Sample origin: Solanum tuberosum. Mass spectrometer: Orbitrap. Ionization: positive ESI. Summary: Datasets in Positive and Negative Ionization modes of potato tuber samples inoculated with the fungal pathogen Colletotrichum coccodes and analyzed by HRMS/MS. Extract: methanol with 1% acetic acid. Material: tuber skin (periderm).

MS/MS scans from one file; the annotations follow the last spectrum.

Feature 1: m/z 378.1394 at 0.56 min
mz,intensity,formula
85.0290,8,C4H5O2+
100.1122,5,
137.0598,4,C8H9O2+
139.0387,100,C7H7O3+
167.0337,65,C8H7O4+
181.0490,4,
185.0440,3,
199.0596,51,C9H11O5+
378.1442,21,C15H24NO10+ precursor
Feature 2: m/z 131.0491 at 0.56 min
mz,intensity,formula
56.9656,3,
71.9300,13,
72.9377,5,
85.0481,4,
87.0045,25,
88.0049,6,
89.9404,8,
95.0496,3,
96.0098,4,
97.0100,10,
103.0545,100,C8H7+
107.9507,12,
113.9638,8,
125.9610,22,
131.0492,4,C9H7O+ precursor
Feature 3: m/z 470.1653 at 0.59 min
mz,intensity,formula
85.0287,4,C4H5O2+
107.0494,10,C7H7O+
119.0491,16,C8H7O+
123.0440,24,C7H7O2+
139.0388,100,C7H7O3+
147.0441,4,
151.0389,23,C8H7O3+
245.0809,26,C14H13O4+
255.0636,7,
273.0751,55,C15H13O5+
Feature 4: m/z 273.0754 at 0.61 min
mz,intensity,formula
107.0490,20,C7H7O+
119.0492,11,C8H7O+
123.0440,12,C7H7O2+
137.0228,7,C7H5O3+
139.0385,100,C7H7O3+
144.9527,5,
151.0385,15,C8H7O3+
273.0744,9,C15H13O5+ precursor
Feature 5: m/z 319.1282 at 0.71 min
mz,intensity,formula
160.0755,4,C10H10NO+
229.0967,18,C13H13N2O2+
239.0821,3,
240.0891,3,
253.0962,7,C15H13N2O2+
257.0909,20,
301.1176,100,C16H17N2O4+
319.1282,52,C16H19N2O5+ precursor
Feature 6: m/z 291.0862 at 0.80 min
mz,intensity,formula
121.0285,6,C7H5O2+
123.0439,11,C7H7O2+
139.0387,100,C7H7O3+
151.0386,3,
226.9614,4,
244.9725,3,
273.0755,5,C15H13O5+
Feature 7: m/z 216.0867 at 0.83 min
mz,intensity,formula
55.0550,16,C4H7+
70.0656,5,C4H8N+
71.0134,6,C3H3O2+
72.0815,96,C4H10N+
89.0237,5,C3H5O3+
96.0812,5,C6H10N+
98.0240,33,C4H4NO2+
110.0236,34,C5H4NO2+
116.0344,12,C4H6NO3+
124.0756,18,C7H10NO+
125.0598,5,C7H9O2+
134.9399,5,
142.0860,28,C7H12NO2+
152.0705,100,C8H10NO2+
157.0255,5,
170.0807,89,C8H12NO3+
188.0914,44,C8H14NO4+
198.1121,12,
Feature 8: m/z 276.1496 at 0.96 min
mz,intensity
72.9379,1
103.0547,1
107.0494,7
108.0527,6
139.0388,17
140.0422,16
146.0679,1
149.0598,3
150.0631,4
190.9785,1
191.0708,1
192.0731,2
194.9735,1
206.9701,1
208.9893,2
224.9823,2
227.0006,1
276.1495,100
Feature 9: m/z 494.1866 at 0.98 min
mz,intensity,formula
61.0292,7,C2H5O2+
69.0343,8,C4H5O+
85.0289,100,C4H5O2+
91.0394,7,C3H7O3+
97.0290,22,C5H5O2+
121.0286,17,C7H5O2+
127.0389,28,C6H7O3+
145.0493,53,C6H9O4+
153.0543,39,C8H9O3+
163.0600,18,C6H11O5+
283.2812,4,
325.1125,8,C12H21O10+
Feature 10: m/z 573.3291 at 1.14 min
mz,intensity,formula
100.0763,6,C5H10NO+
112.1126,5,C7H14N+
123.0444,14,C7H7O2+
165.0549,18,C9H9O3+
222.1127,100,C12H16NO3+
293.1861,12,C16H25N2O3+
335.1962,3,C18H27N2O4+
573.3292,91,C30H45N4O7+ precursor
Feature 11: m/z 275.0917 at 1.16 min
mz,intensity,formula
83.0499,44,C5H7O+
95.0500,10,C6H7O+
97.0291,4,
107.0497,100,C7H7O+
111.0443,9,C6H7O2+
121.0290,4,C7H5O2+
123.0446,14,C7H7O2+
145.0658,4,C10H9O+
147.0443,31,C9H7O2+
151.0392,16,C8H7O3+
169.0498,57,C8H9O4+
173.0598,27,C11H9O2+
185.0968,4,
187.0756,30,C12H11O2+
197.0598,5,C13H9O2+
213.0913,7,C14H13O2+
215.0703,4,
257.0814,9,C15H13O4+
Feature 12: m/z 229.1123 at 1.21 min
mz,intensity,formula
94.9674,3,
119.8554,3,
153.1685,4,
158.0744,9,C6H12N3S+
170.0748,91,C7H12N3S+
183.0934,5,
188.0854,33,C7H14N3OS+
198.0696,100,C8H12N3OS+
211.1020,6,C9H15N4S+
229.1121,91,C9H17N4OS+ precursor

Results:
1 (378.1394): Ion formula probably C15H24NO10+.
2 (131.0491): The ion is C9H7O+.
Structure candidates for C9H8O2 [M+H-H2O]+, most likely first: Cinnamic acid, O=C(O)C=Cc1ccccc1 0.36 | something else 0.64
3 (470.1653): C21H28NO11+; most likely C21H24O11 as [M+NH4]+. No structure assigned.
4 (273.0754): The ion is C15H13O5+.
5 (319.1282): C16H19N2O5+; most likely C16H18N2O5 as [M+H]+. No structure assigned.
6 (291.0862): The ion is C15H15O6+. Class: Flavonoids.
7 (216.0867): The ion is C9H14NO5+. Class: Carboxylic acids and derivatives.
8 (276.1496): No annotation.
9 (494.1866): C20H32NO13+; most likely C20H28O13 as [M+NH4]+. No structure assigned.
Structure candidates for C20H28O13 [M+NH4]+, most likely first: COC(=O)c1ccc(OC2OC(CO)C(O)C(O)C2OC2OC(CO)C(O)C(O)C2O)cc1 0.09 | COC(=O)c1ccc(OC2OC(CO)C(OC3OC(CO)C(O)C(O)C3O)C(O)C2O)cc1 0.07 | COC(=O)c1ccccc1OC1OC(COC2OC(CO)C(O)C(O)C2O)C(O)C(O)C1O (in silico) 0.07 | COC(=O)c1ccccc1OC1OC(CO)C(O)C(O)C1OC1OC(CO)C(O)C(O)C1O 0.04 | COC(=O)c1ccccc1OC1OC(CO)C(OC2OC(CO)C(O)C(O)C2O)C(O)C1O 0.03 | something else 0.70
10 (573.3291): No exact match. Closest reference: Kukoamine B, NCCCN(CCCCNCCCNC(=O)CCc1ccc(O)c(O)c1)C(=O)CCc1ccc(O)c(O)c1 ([M+H]+ 531.3177), shifted by +42.0106 (+C2H2O). (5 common, 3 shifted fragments) Ion C30H45N4O7+, neutral C30H44N4O7. The scaffold is a hypothesis.
11 (275.0917): The ion is C15H15O5+.
12 (229.1123): The ion is C9H17N4OS+.
